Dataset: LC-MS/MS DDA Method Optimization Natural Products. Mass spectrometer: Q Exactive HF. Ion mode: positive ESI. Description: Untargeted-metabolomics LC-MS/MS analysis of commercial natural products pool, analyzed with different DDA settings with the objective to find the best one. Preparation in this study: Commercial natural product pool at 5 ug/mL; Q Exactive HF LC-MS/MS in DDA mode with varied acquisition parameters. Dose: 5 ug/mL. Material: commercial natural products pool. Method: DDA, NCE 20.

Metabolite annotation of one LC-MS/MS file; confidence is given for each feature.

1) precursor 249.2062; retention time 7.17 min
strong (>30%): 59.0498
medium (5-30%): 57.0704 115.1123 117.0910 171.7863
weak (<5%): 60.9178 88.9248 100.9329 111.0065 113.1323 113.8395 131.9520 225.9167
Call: C13H29O4+; most likely C13H28O4 as [M+H]+. No structure assigned. Likely class: Organooxygen compounds. (p = 0.96).
Ranked candidates for C13H28O4 [M+H]+: Tri(propylene glycol) butyl ether, CCCCOCC(C)OCC(C)OCC(C)O: 0.11; 2-[2-(2-butoxypropoxy)propoxy]propan-1-ol, CCCCOC(C)COC(C)COC(C)CO: 0.04; 3-[3-(3-butoxypropoxy)propoxy]propan-1-ol, CCCCOCCCOCCCOCCCO: 0.03; none of these: 0.82
Assigned peaks: 117.0910 C6H13O2+; 115.1123 C7H15O+; 59.0498 C3H7O+; 57.0704 C4H9+

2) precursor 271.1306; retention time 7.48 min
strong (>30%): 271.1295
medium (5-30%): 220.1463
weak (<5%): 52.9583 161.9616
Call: C15H20NaO3+; most likely C15H20O3 as [M+Na]+. No structure assigned. This ion alone may not settle the call. (p = 0.92).
Assigned peaks: 271.1295 C15H20NaO3+ precursor; 220.1463 C14H20O2+•

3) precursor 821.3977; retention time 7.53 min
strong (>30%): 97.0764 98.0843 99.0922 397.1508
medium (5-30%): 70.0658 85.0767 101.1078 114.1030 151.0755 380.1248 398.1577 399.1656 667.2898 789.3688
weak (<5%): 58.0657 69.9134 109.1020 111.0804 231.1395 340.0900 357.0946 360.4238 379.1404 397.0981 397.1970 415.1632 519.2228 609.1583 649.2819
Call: C43H57N4O12+; most likely C43H56N4O12 as [M+H]+. No structure assigned. Likely class: Naphthofurans. (p = 0.97).
Ranked candidates for C43H56N4O12 [M+H]+: COC1C=COC2(C)Oc3c(C)c(O)c4c(c3C2=O)C(=O)C(C=NN2CCN(C)CC2)=C(NC(=O)C(C)=CC=CC(C)C(O)C(C)C(O)C(C)C(OC(C)=O)C1C)C4=O: 0.51; COC1C=COC2(C)OC3C#CC(=O)c4c(O)c(c(C=NN5CCN(C)CC5)c(O)c4C3=C2O)NC(=O)C(C)=CC=CC(C)C(O)C(C)C(O)C(C)C(OC(C)=O)C1C: 0.04; COC1C=COC2(C)Oc3c(C)c(O)c4c(O)c(c(C=NN=CN5CCCC5)c(O)c4c3C2=O)NC(=O)C(C)=CC=CC(C)C(O)C(C)C(O)C(C)C(OC(C)=O)C1C: 0.03; none of these: 0.42
Assigned peaks: 789.3688 C42H53N4O11+ (loss of CH4O); 667.2898 C40H43O9+; 380.1248 C20H18N3O5+; 151.0755 C9H11O2+; 114.1030 C5H12N3+; 101.1078 C5H13N2+; 99.0922 C5H11N2+; 97.0764 C5H9N2+; 85.0767 C4H9N2+; 70.0658 C4H8N+

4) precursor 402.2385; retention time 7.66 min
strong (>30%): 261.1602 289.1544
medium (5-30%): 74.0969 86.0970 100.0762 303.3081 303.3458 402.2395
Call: Composition C22H32N3O4+; not identified further. Possibly formed in the source. (p = 0.97).
Assigned peaks: 402.2395 C22H32N3O4+ precursor; 289.1544 C16H21N2O3+; 261.1602 C15H21N2O2+; 100.0762 C5H10NO+; 86.0970 C5H12N+; 74.0969 C4H12N+

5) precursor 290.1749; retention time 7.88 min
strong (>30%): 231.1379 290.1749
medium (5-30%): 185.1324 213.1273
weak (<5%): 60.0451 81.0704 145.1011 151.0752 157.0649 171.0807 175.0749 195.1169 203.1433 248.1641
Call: Composition C17H24NO3+; not identified further. (p = 1.00).
Assigned peaks: 290.1749 C17H24NO3+ precursor; 231.1379 C15H19O2+ (loss of C2H5NO); 213.1273 C15H17O+ (loss of C2H7NO2); 185.1324 C14H17+

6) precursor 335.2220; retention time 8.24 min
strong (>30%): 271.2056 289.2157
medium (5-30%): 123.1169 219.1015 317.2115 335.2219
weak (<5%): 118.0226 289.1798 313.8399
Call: C20H31O4+; most likely C20H30O4 as [M+H]+. No structure assigned. (p = 0.71).
Ranked candidates for C20H30O4 [M+H]+: CC(C)C1(O)C=C2C(=O)CC3C(C)(C(=O)O)CCCC3(C)C2CC1: 0.27; 8alpha-8-Hydroxy-12-oxo-13-abieten-18-oic acid, CC(C)C1=CC2(O)CCC3C(C)(C(=O)O)CCCC3(C)C2CC1=O: 0.05; CC1(C(=O)O)CCCC2(C)C3CCC4CC3(CCC12)CC4C(=O)O: 0.04; C=CC1(C)CC(O)C2(CCC3C(C)(C(=O)O)CCCC3(C)C2=O)C1: 0.04; none of these: 0.60
Assigned peaks: 335.2219 C20H31O4+ precursor; 317.2115 C20H29O3+ (loss of H2O); 289.2157 C19H29O2+ (loss of CH2O2); 289.1798 C18H25O3+ (loss of C2H6O); 271.2056 C19H27O+ (loss of CH2O2 + H2O); 219.1015 C13H15O3+; 123.1169 C9H15+

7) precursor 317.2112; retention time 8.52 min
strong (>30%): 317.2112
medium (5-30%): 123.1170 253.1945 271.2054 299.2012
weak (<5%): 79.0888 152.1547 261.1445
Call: Composition C20H29O3+; not identified further. (p = 1.00).
Assigned peaks: 317.2112 C20H29O3+ precursor; 299.2012 C20H27O2+ (loss of H2O); 271.2054 C19H27O+ (loss of CH2O2); 253.1945 C19H25+ (loss of CH2O2 + H2O); 123.1170 C9H15+

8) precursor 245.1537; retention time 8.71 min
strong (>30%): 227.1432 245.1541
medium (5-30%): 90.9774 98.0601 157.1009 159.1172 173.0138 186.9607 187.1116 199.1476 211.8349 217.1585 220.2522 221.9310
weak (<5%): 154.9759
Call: Composition C16H21O2+; not identified further. (p = 0.99).
Assigned peaks: 245.1541 C16H21O2+ precursor; 227.1432 C16H19O+ (loss of H2O); 217.1585 C15H21O+ (loss of CO); 199.1476 C15H19+ (loss of CH2O2); 187.1116 C13H15O+ (loss of C3H6O); 159.1172 C12H15+ (loss of C4H6O2); 157.1009 C12H13+ (loss of C4H8O2)

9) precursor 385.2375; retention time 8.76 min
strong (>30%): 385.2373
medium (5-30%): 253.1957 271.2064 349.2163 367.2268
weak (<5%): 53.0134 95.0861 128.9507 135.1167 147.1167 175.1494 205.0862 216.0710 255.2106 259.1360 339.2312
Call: Composition C24H33O4+; not identified further. Likely class: Steroids and steroid derivatives. (p = 1.00).
Assigned peaks: 385.2373 C24H33O4+ precursor; 367.2268 C24H31O3+ (loss of H2O); 349.2163 C24H29O2+ (loss of 2 H2O); 339.2312 C23H31O2+ (loss of CH2O2); 271.2064 C19H27O+; 255.2106 C19H27+; 253.1957 C19H25+; 205.0862 C12H13O3+; 147.1167 C11H15+; 135.1167 C10H15+; 95.0861 C7H11+

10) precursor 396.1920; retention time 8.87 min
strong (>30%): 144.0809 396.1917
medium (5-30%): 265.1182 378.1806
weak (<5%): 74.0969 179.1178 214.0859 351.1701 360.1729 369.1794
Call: C22H26N3O4+; most likely C22H25N3O4 as [M+H]+. No structure assigned. (p = 0.72).
Assigned peaks: 396.1917 C22H26N3O4+ precursor; 378.1806 C22H24N3O3+ (loss of H2O); 265.1182 C13H17N2O4+; 144.0809 C10H10N+

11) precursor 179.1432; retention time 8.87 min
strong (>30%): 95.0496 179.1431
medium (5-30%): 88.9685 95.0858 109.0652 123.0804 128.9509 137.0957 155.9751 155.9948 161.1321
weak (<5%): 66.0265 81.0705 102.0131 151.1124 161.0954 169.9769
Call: Composition C12H19O+; not identified further. (p = 1.00).
Ranked candidates for C12H18O [M+H]+: CCCCCCCC1=CC=CC1=O (in silico): 0.07; 3a,7,7-trimethyl-4,5,6,7a-tetrahydroinden-1-one, CC1(C)CCCC2(C)C=CC(=O)C12: 0.03; none of these: 0.90
Assigned peaks: 179.1431 C12H19O+ precursor; 161.1321 C12H17+ (loss of H2O); 151.1124 C10H15O+ (loss of C2H4); 137.0957 C9H13O+ (loss of C3H6); 123.0804 C8H11O+ (loss of C4H8); 109.0652 C7H9O+ (loss of C5H10); 95.0858 C7H11+ (loss of C5H8O); 95.0496 C6H7O+ (loss of C6H12); 81.0705 C6H9+ (loss of C6H10O)

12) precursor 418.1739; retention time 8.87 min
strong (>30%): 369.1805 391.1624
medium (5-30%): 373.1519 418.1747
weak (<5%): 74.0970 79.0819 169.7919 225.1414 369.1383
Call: C22H25N3NaO4+; most likely C22H25N3O4 as [M+Na]+. No structure assigned. (p = 0.97).
Assigned peaks: 418.1747 C22H25N3NaO4+ precursor; 391.1624 C21H24N2NaO4+ (loss of HCN); 373.1519 C21H22N2NaO3+ (loss of CH3NO); 369.1805 C21H25N2O4+ (loss of CNNa)

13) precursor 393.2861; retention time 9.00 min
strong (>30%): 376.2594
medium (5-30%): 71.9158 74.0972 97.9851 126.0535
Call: Ion formula probably C21H37N4O3+. (p = 0.87).
Assigned peaks: 376.2594 C21H34N3O3+ (loss of NH3); 74.0972 C4H12N+

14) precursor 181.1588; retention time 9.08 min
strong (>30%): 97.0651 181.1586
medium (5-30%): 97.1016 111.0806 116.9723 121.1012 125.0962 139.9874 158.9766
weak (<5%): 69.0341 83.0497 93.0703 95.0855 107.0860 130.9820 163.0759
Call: Composition C12H21O+; not identified further. Likely class: Organooxygen compounds. (p = 1.00).
Assigned peaks: 181.1586 C12H21O+ precursor; 125.0962 C8H13O+ (loss of C4H8); 121.1012 C9H13+ (loss of C3H8O); 111.0806 C7H11O+ (loss of C5H10); 107.0860 C8H11+ (loss of C4H10O); 97.1016 C7H13+ (loss of C5H8O); 97.0651 C6H9O+ (loss of C6H12); 95.0855 C7H11+ (loss of C5H10O); 93.0703 C7H9+ (loss of C5H12O); 83.0497 C5H7O+ (loss of C7H14); 69.0341 C4H5O+

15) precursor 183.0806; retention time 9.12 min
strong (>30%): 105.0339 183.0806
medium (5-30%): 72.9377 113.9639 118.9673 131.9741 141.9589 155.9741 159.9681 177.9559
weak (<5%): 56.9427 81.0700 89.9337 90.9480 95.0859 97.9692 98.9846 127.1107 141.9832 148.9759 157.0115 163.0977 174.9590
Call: Benzophenone, O=C(c1ccccc1)c1ccccc1; C13H10O, [M+H]+. No standard was run. Likely class: Benzene and substituted derivatives. (p = 0.92).
Ranked candidates for C13H10O [M+H]+: Benzophenone, O=C(c1ccccc1)c1ccccc1: 0.92; none of these: 0.08
Assigned peaks: 183.0806 C13H11O+ precursor; 105.0339 C7H5O+ benzoyl

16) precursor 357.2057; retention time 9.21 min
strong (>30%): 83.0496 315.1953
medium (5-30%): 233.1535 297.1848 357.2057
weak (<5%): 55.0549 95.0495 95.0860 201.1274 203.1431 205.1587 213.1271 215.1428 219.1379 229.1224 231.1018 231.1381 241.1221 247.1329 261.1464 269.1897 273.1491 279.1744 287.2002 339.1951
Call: Composition C22H29O4+; not identified further. (p = 1.00).
Assigned peaks: 357.2057 C22H29O4+ precursor; 315.1953 C20H27O3+ (loss of C2H2O); 297.1848 C20H25O2+ (loss of C2H4O2); 233.1535 C15H21O2+; 95.0495 C6H7O+; 83.0496 C5H7O+

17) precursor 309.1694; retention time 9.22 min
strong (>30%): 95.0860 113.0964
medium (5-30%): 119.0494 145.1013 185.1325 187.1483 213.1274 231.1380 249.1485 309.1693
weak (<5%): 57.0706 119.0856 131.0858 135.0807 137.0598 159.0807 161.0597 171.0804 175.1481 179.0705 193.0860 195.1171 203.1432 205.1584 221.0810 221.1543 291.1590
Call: C17H25O5+; most likely C17H24O5 as [M+H]+. No structure assigned. (p = 0.76).
Assigned peaks: 309.1693 C17H25O5+ precursor; 249.1485 C15H21O3+ (loss of C2H4O2); 231.1380 C15H19O2+ (loss of C2H6O3); 213.1274 C15H17O+ (loss of C2H8O4); 203.1432 C14H19O+; 187.1483 C14H19+; 185.1325 C14H17+; 161.0597 C10H9O2+; 145.1013 C11H13+; 119.0494 C8H7O+; 113.0964 C7H13O+; 95.0860 C7H11+

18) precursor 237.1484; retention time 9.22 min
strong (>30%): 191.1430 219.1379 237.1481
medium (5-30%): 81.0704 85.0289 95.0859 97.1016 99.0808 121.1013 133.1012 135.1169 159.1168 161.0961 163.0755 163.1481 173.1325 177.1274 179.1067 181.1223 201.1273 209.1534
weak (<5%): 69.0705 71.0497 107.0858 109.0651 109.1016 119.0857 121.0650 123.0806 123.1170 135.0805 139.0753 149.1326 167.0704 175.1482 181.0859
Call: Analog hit: Terrecyclic Acid | C=C1C(=O)CC2C3CCC(C(=O)O)C12CC3(C)C | [M+H]+ | delta -12.0000 | -C. Likely C14H20O3, observed as [M+H]+. The formula is firmer than the structure.
Assigned peaks: 237.1481 C14H21O3+ precursor; 219.1379 C14H19O2+ (loss of H2O); 209.1534 C13H21O2+ (loss of CO); 201.1273 C14H17O+ (loss of 2 H2O); 191.1430 C13H19O+ (loss of CH2O2); 181.0859 C10H13O3+ (loss of C4H8); 177.1274 C12H17O+ (loss of C2H4O2); 175.1482 C13H19+ (loss of CH2O3); 173.1325 C13H17+ (loss of CH2O2 + H2O); 167.0704 C9H11O3+ (loss of C5H10); 163.1481 C12H19+ (loss of C2H2O3); 163.0755 C10H11O2+ (loss of C4H10O); 161.0961 C11H13O+ (loss of C3H8O2); 159.1168 C12H15+ (loss of C2H6O3); 149.1326 C11H17+ (loss of C3H4O3); 139.0753 C8H11O2+ (loss of C6H10O); 135.1169 C10H15+; 135.0805 C9H11O+; 133.1012 C10H13+; 123.1170 C9H15+; 123.0806 C8H11O+; 121.1013 C9H13+; 121.0650 C8H9O+; 119.0857 C9H11+; 109.1016 C8H13+; 109.0651 C7H9O+; 107.0858 C8H11+; 95.0859 C7H11+; 81.0704 C6H9+
